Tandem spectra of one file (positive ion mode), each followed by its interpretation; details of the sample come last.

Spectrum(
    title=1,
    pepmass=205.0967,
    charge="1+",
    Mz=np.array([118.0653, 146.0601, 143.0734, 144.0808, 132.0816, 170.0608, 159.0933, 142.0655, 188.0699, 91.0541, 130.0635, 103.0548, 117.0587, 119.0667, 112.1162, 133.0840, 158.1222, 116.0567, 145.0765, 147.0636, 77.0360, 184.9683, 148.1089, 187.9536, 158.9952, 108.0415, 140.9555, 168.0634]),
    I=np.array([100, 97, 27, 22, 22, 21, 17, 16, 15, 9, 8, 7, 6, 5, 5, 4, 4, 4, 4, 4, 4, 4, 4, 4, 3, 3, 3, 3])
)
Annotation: Main product ions: 170.0608 C11H8NO+, 146.0601 C9H8NO+, 144.0808 C10H10N+, 142.0655 C10H8N+, 132.0816 C9H10N+, 118.0653 C8H8N+. C11H12N2O2, seen as [M+H]+. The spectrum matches Tryptophan, c1cccc2c(CC(N)C(=O)O)c[nH]c12 (MSI level 2). No standard was run, so an isomer is possible. RT = 1.9 min

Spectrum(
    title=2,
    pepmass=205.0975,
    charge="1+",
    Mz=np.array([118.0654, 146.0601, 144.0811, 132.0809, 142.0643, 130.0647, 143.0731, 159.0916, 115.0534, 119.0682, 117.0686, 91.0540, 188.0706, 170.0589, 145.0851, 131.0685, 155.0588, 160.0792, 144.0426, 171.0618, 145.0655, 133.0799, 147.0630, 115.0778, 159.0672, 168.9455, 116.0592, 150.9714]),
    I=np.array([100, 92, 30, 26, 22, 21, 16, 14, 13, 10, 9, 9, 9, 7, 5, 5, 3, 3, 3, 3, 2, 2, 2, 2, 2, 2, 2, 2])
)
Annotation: Losses: C2H5NO2 (glycine) to 130.0647. Characteristic ions: 130.0647 indolylmethyl (quinolinium). Putatively Tryptophan (C11H12N2O2, [M+H]+): C(=O)(O)C(N)Cc1c[nH]c2ccccc12. RT = 1.9 min

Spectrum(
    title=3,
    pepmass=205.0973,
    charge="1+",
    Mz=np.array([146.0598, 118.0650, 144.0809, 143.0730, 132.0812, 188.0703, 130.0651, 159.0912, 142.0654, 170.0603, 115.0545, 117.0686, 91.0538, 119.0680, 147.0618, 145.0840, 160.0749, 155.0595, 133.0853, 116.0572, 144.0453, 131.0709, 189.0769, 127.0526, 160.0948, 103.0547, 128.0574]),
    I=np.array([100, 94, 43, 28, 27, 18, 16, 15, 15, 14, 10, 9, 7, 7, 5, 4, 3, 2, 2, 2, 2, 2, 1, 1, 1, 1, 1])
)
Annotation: Assigned ions: 146.0598 C9H8NO+, 144.0809 C10H10N+, 132.0812 C9H10N+, 118.0650 C8H8N+. Neutral formula C11H12N2O2 ([M+H]+); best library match Tryptophan, SMILES NC(Cc1c[nH]c2ccccc12)C(=O)O. No standard was run, so an isomer is possible. Compound class: Organoheterocyclic compounds / Indoles and derivatives. RT = 1.9 min

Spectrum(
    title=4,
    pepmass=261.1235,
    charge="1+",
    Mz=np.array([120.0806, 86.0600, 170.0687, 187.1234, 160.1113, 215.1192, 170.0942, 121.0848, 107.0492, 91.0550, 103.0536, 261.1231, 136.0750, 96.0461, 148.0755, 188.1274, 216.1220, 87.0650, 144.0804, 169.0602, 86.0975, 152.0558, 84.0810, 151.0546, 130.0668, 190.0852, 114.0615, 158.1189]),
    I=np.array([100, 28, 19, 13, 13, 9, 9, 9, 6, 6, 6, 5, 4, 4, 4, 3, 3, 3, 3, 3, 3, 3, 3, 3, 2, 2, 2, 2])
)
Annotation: Main product ions: 120.0806 C8H10N+, 86.0600 C4H8NO+. C14H17N2O3+; most likely C14H16N2O3 as [M+H]+. No structure assigned. Class: Carboxylic acids and derivatives. Confidence 0.96. RT = 2.5 min.
Candidates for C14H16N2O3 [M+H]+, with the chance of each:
cyclo(Phe-4-Hyp), O=C1C(Cc2ccccc2)N=C(O)C2CC(O)CN12, p=0.48
cyclo(-L-Phe-D-6-Hyp), O=C1C(Cc2ccccc2)N=C(O)C2(O)CCCN12, p=0.16
3S-hydroxylcyclo(S-Pro-S-Phe), O=C1NC(Cc2ccccc2)C(=O)N2C(O)CCC12, p=0.04
O=C1NC(Cc2ccccc2)C(=O)N2CCC(O)C12, p=0.03
other, p=0.29

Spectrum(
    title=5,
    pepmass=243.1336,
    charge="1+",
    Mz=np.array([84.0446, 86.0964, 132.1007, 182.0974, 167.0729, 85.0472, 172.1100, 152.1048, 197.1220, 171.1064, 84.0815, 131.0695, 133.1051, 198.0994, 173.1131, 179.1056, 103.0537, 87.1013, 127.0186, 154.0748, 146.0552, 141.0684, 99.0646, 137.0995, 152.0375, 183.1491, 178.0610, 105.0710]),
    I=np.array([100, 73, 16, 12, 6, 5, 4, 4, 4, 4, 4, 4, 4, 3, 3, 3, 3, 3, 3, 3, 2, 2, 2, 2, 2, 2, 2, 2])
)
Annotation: Fragments: 86.0964 C5H12N+, 84.0446 C4H6NO+. Ion formula C11H19N2O4+; adduct and structure open. Class: Carboxylic acids and derivatives. Confidence 1.00. RT = 2.5 min.
Candidates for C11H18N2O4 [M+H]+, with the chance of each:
Pyroglutamylleucine, CC(C)CC(NC(=O)C1CCC(=O)N1)C(=O)O, p=0.22
PyroglutamylIsoleucine, CCC(C)C(NC(=O)C1CCC(=O)N1)C(=O)O, p=0.07
other, p=0.71

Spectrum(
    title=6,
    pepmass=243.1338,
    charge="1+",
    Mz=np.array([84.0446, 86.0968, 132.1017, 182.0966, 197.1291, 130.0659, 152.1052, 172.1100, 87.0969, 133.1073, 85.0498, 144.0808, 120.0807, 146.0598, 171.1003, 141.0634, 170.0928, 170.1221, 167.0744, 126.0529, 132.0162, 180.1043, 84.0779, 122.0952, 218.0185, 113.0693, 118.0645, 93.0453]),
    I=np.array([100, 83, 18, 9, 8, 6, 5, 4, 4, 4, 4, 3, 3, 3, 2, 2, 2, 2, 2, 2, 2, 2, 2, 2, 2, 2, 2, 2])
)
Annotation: Peaks explained: 132.1017 C6H14NO2+, 86.0968 C5H12N+, 84.0446 C4H6NO+. Ion formula C11H19N2O4+; adduct and structure open. Class: Carboxylic acids and derivatives. Confidence 1.00. RT = 2.5 min

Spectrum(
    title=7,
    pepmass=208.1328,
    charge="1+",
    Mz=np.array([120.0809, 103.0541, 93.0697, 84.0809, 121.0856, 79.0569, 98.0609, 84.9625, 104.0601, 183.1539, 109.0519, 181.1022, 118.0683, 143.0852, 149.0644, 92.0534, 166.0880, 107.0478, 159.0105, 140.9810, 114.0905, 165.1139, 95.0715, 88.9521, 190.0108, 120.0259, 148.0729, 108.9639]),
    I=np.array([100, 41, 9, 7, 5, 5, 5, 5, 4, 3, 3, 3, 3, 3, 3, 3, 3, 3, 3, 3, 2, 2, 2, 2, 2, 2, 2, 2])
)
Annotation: Fragments: 120.0809 C8H10N+, 103.0541 C8H7+, 93.0697 C7H9+, 84.0809 C5H10N+. Ion formula C12H18NO2+; adduct and structure open. Confidence 1.00. RT = 2.7 min

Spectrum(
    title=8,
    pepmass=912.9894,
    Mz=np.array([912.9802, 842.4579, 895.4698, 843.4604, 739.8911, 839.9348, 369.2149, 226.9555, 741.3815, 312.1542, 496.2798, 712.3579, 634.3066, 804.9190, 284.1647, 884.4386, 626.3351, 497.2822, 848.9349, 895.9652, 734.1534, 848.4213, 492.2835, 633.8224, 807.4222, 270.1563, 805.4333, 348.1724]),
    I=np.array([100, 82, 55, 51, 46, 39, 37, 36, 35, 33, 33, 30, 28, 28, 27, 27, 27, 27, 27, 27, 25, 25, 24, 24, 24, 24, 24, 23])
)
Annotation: Not annotated. RT = 3.0 min

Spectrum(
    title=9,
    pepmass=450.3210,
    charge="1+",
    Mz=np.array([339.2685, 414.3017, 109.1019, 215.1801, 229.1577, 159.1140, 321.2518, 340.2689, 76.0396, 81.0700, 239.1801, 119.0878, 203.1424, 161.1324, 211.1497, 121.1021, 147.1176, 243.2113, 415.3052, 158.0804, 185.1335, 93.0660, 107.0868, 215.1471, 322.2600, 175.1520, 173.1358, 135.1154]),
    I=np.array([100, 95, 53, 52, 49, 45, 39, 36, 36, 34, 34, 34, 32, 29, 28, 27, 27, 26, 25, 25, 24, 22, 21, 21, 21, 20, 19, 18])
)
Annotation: C26H43NO5, [M+H]+: glycodeoxycholic acid or an isomer (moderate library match). CC(CCC(=O)NCC(=O)O)C1CCC2C3CCC4CC(O)CCC4(C)C3CC(O)C12C Could also be Glycoursodeoxycholic acid (CC(CCC(=O)NCC(=O)O)C1CCC2C3C(O)CC4CC(O)CCC4(C)C3CCC12C). RT = 5.1 min

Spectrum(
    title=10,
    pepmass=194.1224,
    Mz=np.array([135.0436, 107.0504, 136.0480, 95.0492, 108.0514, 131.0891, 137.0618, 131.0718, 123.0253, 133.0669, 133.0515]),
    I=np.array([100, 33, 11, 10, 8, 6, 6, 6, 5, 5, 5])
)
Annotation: No confident match or formula. RT = 5.6 min

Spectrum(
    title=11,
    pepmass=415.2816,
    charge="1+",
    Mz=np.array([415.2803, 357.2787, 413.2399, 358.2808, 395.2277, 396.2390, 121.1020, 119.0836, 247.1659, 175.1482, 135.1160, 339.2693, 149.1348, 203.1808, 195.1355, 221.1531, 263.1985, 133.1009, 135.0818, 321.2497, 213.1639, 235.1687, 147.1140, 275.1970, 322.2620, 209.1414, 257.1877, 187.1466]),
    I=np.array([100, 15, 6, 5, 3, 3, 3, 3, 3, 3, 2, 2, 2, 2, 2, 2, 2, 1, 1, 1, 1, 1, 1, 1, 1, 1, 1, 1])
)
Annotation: Assigned ions: 357.2787 C24H37O2+, 339.2693 C24H35O+, 247.1659 C14H24NaO2+, 175.1482 C13H19+, 135.1160 C10H15+, 121.1020 C9H13+. ChenoDeoxyCholic acid, CC(CCC(=O)O)C1CCC2C3C(O)CC4CC(O)CCC4(C)C3CCC12C or a close isomer (C24H40O4, [M+Na]+). Class: Steroids and steroid derivatives. Confidence 0.90. RT = 5.9 min.
Candidates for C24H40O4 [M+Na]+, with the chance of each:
Deoxycholic acid, CC(CCC(=O)O)C1CCC2C3CCC4CC(O)CCC4(C)C3CC(O)C12C, p=0.30
ChenoDeoxyCholic acid, CC(CCC(=O)O)C1CCC2C3C(O)CC4CC(O)CCC4(C)C3CCC12C, p=0.06
CC(CCC(=O)O)C1CCC2C3CCC4CC(O)CCC4(C)C3C(O)CC12C, p=0.05
Hyodeoxycholic acid, CC(CCC(=O)O)C1CCC2C3CC(O)C4CC(O)CCC4(C)C3CCC12C, p=0.03
other, p=0.56

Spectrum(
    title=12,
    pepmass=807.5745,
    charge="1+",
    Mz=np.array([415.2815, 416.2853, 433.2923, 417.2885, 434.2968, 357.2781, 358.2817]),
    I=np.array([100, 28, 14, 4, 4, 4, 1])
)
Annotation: Ion formula C48H80NaO8+; adduct and structure open. Confidence 0.97. RT = 5.9 min

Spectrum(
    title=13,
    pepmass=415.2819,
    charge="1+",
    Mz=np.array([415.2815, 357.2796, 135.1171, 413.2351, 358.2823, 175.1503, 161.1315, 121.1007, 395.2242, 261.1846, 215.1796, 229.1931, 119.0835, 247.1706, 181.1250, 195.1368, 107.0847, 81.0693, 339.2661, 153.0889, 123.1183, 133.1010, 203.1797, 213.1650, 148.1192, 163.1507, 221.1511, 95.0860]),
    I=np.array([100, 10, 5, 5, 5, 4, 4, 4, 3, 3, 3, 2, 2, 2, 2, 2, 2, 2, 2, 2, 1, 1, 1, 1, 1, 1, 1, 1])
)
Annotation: Fragments: 357.2796 C24H37O2+, 161.1315 C12H17+, 135.1171 C10H15+, 121.1007 C9H13+. ChenoDeoxyCholic acid, CC(CCC(=O)O)C1CCC2C3C(O)CC4CC(O)CCC4(C)C3CCC12C or a close isomer (C24H40O4, [M+Na]+). Confidence 0.91. RT = 5.9 min.
Candidates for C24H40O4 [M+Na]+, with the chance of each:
Deoxycholic acid, CC(CCC(=O)O)C1CCC2C3CCC4CC(O)CCC4(C)C3CC(O)C12C, p=0.30
ChenoDeoxyCholic acid, CC(CCC(=O)O)C1CCC2C3C(O)CC4CC(O)CCC4(C)C3CCC12C, p=0.06
CC(CCC(=O)O)C1CCC2C3CCC4CC(O)CCC4(C)C3C(O)CC12C, p=0.05
Hyodeoxycholic acid, CC(CCC(=O)O)C1CCC2C3CC(O)C4CC(O)CCC4(C)C3CCC12C, p=0.03
other, p=0.56

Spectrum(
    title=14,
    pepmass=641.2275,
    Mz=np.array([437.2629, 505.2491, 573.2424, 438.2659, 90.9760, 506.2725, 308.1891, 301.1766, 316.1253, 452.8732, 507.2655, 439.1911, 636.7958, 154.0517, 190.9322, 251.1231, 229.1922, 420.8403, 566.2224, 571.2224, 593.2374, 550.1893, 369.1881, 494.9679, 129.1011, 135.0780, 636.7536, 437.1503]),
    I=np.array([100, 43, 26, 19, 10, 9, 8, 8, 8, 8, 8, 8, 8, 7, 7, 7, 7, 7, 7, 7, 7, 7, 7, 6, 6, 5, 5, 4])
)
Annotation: Unknown. RT = 6.0 min

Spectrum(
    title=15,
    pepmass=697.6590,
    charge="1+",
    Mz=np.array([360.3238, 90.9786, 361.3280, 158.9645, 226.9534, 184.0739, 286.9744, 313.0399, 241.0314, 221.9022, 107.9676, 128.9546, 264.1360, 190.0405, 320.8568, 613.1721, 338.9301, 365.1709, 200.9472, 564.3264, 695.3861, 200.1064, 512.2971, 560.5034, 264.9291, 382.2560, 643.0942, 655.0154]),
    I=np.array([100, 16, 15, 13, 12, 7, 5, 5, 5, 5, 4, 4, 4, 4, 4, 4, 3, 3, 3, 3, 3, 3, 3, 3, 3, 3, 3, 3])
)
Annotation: Peaks explained: 360.3238 C22H43NNaO+, 90.9786 C3NaO2+. Ion formula C44H86N2NaO2+; adduct and structure open. Confidence 0.99. RT = 6.5 min

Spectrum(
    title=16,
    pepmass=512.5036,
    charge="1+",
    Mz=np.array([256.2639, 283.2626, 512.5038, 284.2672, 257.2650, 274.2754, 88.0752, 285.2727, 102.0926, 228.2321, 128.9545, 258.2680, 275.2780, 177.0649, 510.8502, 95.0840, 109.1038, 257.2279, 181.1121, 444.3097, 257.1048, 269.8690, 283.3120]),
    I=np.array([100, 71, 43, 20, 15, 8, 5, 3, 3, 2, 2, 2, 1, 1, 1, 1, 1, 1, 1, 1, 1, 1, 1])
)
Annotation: Fragment formulas: 283.2626 C18H35O2+, 256.2639 C16H34NO+. Ion formula C32H66NO3+; adduct and structure open. Confidence 0.99. RT = 6.7 min

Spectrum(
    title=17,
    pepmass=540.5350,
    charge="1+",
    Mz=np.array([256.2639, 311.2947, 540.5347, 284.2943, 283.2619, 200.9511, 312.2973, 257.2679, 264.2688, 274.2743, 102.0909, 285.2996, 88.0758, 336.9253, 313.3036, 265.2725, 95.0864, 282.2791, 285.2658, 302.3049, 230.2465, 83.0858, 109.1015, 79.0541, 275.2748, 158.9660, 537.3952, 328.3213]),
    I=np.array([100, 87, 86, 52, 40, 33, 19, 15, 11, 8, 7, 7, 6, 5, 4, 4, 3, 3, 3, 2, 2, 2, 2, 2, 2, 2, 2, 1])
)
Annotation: Peaks explained: 311.2947 C20H39O2+, 284.2943 C18H38NO+, 283.2619 C18H35O2+, 274.2743 C16H36NO2+, 264.2688 C18H34N+, 256.2639 C16H34NO+. Ion formula C34H70NO3+; adduct and structure open. Confidence 0.99. RT = 6.9 min

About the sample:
Acquired on: maXis
Study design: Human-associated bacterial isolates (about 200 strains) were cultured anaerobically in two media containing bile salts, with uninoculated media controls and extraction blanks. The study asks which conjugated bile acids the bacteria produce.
Run type: medium control
Method: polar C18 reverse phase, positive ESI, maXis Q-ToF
Strain: Prevotella sp. F0108
Time: 72 h anaerobic incubation
Medium: fecal culture medium with bile salts
Extract: methanol
Project: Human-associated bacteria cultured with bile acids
